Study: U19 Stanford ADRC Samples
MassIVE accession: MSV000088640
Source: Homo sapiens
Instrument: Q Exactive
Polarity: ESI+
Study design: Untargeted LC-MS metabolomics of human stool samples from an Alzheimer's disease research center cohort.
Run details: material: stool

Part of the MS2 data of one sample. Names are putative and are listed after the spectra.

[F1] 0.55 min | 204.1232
69.070: 3%
84.045: 4%
86.097: 100% "C5H12N+ (C4H6O4 lost)"
87.100: 8%
130.050: 4%
132.102: 90% "C6H14NO2+ (C3H4O2 lost)"
133.106: 10%
140.107: 5%
144.066: 3%
157.134: 28%
158.118: 25% "C8H16NO2+ (CH2O2 lost)"
158.137: 5%
186.077: 6%
186.092: 5%
[F2] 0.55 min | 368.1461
84.081: 36% "C5H10N+"
120.081: 47% "C8H10N+"
136.076: 33% "C8H10NO+"
141.066: 29% "C6H9N2O2+"
159.077: 23% "C6H11N2O3+"
166.086: 38% "C9H12NO2+"
182.081: 24% "C9H12NO3+ (C7H10N2O4 lost)"
206.093: 25% "C10H12N3O2+ (C6H10O5 lost)"
210.088: 24% "C9H12N3O3+ (C7H10O4 lost)"
238.083: 31% "C10H12N3O4+ (C6H10O3 lost)"
256.093: 74% "C10H14N3O5+ (C6H8O2 lost)"
332.124: 22% "C16H18N3O5+ (2 H2O lost)"
350.135: 26% "C16H20N3O6+ (H2O lost)"
368.146: 100% "precursor"
[F3] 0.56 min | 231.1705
74.060: 100% "C3H8NO+ (C8H15NO2 lost)"
84.081: 75% "C5H10N+ (C6H13NO3 lost)"
86.097: 71% "C5H12N+ (C6H11NO3 lost)"
114.066: 19%
114.092: 28% "C6H12NO+ (C5H11NO2 lost)"
126.092: 32% "C7H12NO+ (C4H11NO2 lost)"
129.103: 76% "C6H13N2O+ (C5H10O2 lost)"
130.087: 40% "C6H12NO2+ (C5H11NO lost)"
132.102: 36% "C6H14NO2+ (C5H9NO lost)"
147.113: 40% "C6H15N2O2+ (C5H8O lost)"
185.165: 19% "C10H21N2O+ (CH2O2 lost)"
187.145: 23% "C9H19N2O2+ (C2H4O lost)"
214.108: 26%
231.171: 67% "precursor"
[F4] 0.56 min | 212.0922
87.044: 13% "C4H7O2+ (C6H7NO2 lost)"
89.060: 100% "C4H9O2+ (C6H5NO2 lost)"
107.070: 8% "C4H11O3+ (C6H3NO lost)"
126.055: 18% "C6H8NO2+ (C4H6O2 lost)"
133.086: 44%
139.039: 9% "C7H7O3+ (C3H7NO lost)"
151.097: 8%
166.087: 15% "C9H12NO2+ (CH2O2 lost)"
177.103: 9%
177.112: 7%
195.114: 12%
195.123: 62%
196.126: 6%
212.092: 31% "precursor"
[F5] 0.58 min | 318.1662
72.081: 6% "C4H10N+"
84.045: 8% "C4H6NO+"
84.081: 8% "C5H10N+"
86.097: 62% "C5H12N+"
100.076: 15% "C5H10NO+"
102.055: 9% "C4H8NO2+"
130.050: 16% "C5H8NO3+ (C8H16N2O3 lost)"
143.118: 100% "C7H15N2O+ (C6H9NO5 lost)"
144.121: 7%
148.061: 54% "C5H10NO4+ (C8H14N2O2 lost)"
171.113: 19% "C8H15N2O2+ (C5H9NO4 lost)"
173.129: 5% "C8H17N2O2+ (C5H7NO4 lost)"
200.140: 5% "C9H18N3O2+ (C4H6O4 lost)"
201.124: 6% "C9H17N2O3+ (C4H7NO3 lost)"
[F6] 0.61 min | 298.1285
112.051: 15%
120.081: 35% "C8H10N+ (C6H10O6 lost)"
131.058: 16%
132.081: 16% "C9H10N+ (C5H10O6 lost)"
198.092: 12% "C13H12NO+ (CH8O5 lost)"
206.093: 51%
216.102: 15% "C13H14NO2+ (CH6O4 lost)"
234.113: 86% "C13H16NO3+ (CH2O2 + H2O lost)"
235.116: 11%
252.123: 12% "C13H18NO4+ (CH2O2 lost)"
262.108: 77% "C14H16NO4+ (2 H2O lost)"
263.111: 14%
280.118: 100% "C14H18NO5+ (H2O lost)"
281.122: 15%
[F7] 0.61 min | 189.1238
69.070: 5% "C5H9+ (C3H8N2O3 lost)"
75.056: 27% "C2H7N2O+ (C6H10O2 lost)"
81.070: 4%
86.097: 100% "C5H12N+ (C3H5NO3 lost)"
87.100: 6%
95.086: 5% "C7H11+ (CH6N2O3 lost)"
100.076: 3%
125.060: 3%
130.123: 3%
132.102: 54% "C6H14NO2+ (C2H3NO lost)"
133.105: 3%
143.118: 81% "C7H15N2O+ (CH2O2 lost)"
144.121: 6%
189.124: 4% "precursor"
[F8] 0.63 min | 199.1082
82.065: 10% "C5H8N+ (C4H7NO3 lost)"
94.065: 16% "C6H8N+ (C3H7NO3 lost)"
108.081: 7% "C7H10N+ (C2H5NO3 lost)"
120.081: 7% "C8H10N+ (CH5NO3 lost)"
126.092: 13% "C7H12NO+ (C2H3NO2 lost)"
130.050: 5% "C5H8NO3+ (C4H7N lost)"
138.092: 5% "C8H12NO+ (CH3NO2 lost)"
154.086: 100% "C8H12NO2+ (CH3NO lost)"
155.070: 7% "C8H11O3+ (CH4N2 lost)"
156.102: 69% "C8H14NO2+ (HNCO lost)"
157.105: 7%
181.097: 5% "C9H13N2O2+ (H2O lost)"
182.082: 18% "C9H12NO3+ (NH3 lost)"
199.108: 14% "precursor"

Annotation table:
F1 (204.1232): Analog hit: C4:0 N-Acyl Leucine | CCCC(=O)NC(CC(C)C)C(=O)O | [M+H]+ | delta +1.9793 | +O -CH2. Likely C9H17NO4, observed as [M+H]+. The formula is firmer than the structure.
F2 (368.1461): Likely formula C16H21N3O7 ([M+H]+, ion C16H22N3O7+).
Candidates for C16H21N3O7 [M+H]+, with the chance of each: 0.08 Gly-Glu-Tyr, NCC(=O)NC(CCC(=O)O)C(=O)NC(Cc1ccc(O)cc1)C(=O)O | 0.04 Ala-Asp-Tyr, CC(N)C(=O)NC(CC(=O)O)C(=O)NC(Cc1ccc(O)cc1)C(=O)O | 0.04 Glu-Gly-Tyr, NC(CCC(=O)O)C(=O)NCC(=O)NC(Cc1ccc(O)cc1)C(=O)O | 0.84 other
F3 (231.1705): Likely formula C11H22N2O3 ([M+H]+, ion C11H23N2O3+). Likely class: Carboxylic acids and derivatives.
Candidates for C11H22N2O3 [M+H]+, with the chance of each: 0.11 6-amino-2-(3-methylbutanoylamino)hexanoic acid, CC(C)CC(=O)NC(CCCCN)C(=O)O | 0.89 other
F4 (212.0922): Ion formula C10H14NO4+; adduct and structure open.
F5 (318.1662): Likely formula C13H23N3O6 ([M+H]+, ion C13H24N3O6+). Likely class: Polypeptides.
F6 (298.1285): Likely formula C14H19NO6 ([M+H]+, ion C14H20NO6+). Likely class: Carboxylic acids and derivatives.
Candidates for C14H19NO6 [M+H]+, with the chance of each: 0.24 O=C(O)C(Cc1ccccc1)NCC1(O)OCC(O)C1O | 0.19 O=C(O)C(Cc1ccccc1)NCC(=O)C(O)C(O)CO | 0.57 other
F7 (189.1238): Ion formula C8H17N2O3+; adduct and structure open.
F8 (199.1082): Tentative composition C9H15N2O3+.
